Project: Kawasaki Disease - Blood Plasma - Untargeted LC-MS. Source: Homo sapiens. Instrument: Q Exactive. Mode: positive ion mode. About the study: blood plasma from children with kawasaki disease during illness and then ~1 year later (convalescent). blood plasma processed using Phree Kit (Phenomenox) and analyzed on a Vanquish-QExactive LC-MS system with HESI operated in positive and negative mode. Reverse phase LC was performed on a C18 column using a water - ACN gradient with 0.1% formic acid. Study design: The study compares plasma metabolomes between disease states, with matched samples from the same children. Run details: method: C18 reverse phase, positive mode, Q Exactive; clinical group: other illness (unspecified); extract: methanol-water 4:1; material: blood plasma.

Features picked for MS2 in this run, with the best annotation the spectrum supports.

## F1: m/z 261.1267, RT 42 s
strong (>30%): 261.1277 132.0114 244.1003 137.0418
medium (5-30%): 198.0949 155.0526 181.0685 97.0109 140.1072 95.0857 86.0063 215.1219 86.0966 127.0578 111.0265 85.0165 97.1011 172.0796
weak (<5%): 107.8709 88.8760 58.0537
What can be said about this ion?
Ion formula C11H21N2O3S+; adduct and structure open. (p = 0.97).
Annotated peaks: 261.1277: C11H21N2O3S+ precursor; 244.1003: C11H18NO3S+; 215.1219: C10H19N2OS+; 198.0949: C10H16NOS+; 181.0685: C10H13OS+; 172.0796: C8H14NOS+; 155.0526: C8H11OS+; 140.1072: C8H14NO+; 137.0418: C8H9S+; 132.0114: C4H6NO2S+; 127.0578: C7H11S+; 111.0265: C6H7S+; 97.1011: C7H13+; 97.0109: C5H5S+; 95.0857: C7H11+; 86.0966: C5H12N+; 86.0063: C3H4NS+

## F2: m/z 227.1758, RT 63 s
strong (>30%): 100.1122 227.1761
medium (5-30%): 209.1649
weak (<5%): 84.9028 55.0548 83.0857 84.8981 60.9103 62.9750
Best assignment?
Ion formula C12H23N2O2+; adduct and structure open. (p = 1.00).
Annotated peaks: 227.1761: C12H23N2O2+ precursor; 209.1649: C12H21N2O+; 100.1122: C6H14N+

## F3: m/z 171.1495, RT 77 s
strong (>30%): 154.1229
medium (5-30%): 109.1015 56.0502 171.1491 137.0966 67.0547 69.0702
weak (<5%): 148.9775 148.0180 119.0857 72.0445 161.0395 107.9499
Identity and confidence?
Ion formula C9H19N2O+; adduct and structure open. (p = 1.00).
Annotated peaks: 171.1491: C9H19N2O+ precursor; 154.1229: C9H16NO+; 109.1015: C8H13+; 69.0702: C5H9+; 67.0547: C5H7+; 56.0502: C3H6N+
Candidates for C9H18N2O [M+H]+, with the chance of each: 2-[1-(aminomethyl)cyclohexyl]acetamide, NCC1(CC(N)=O)CCCCC1 0.17; 7-(3-aminopropyl)azepan-2-one, NCCCC1CCCCC(=O)N1 0.03; none of these 0.80
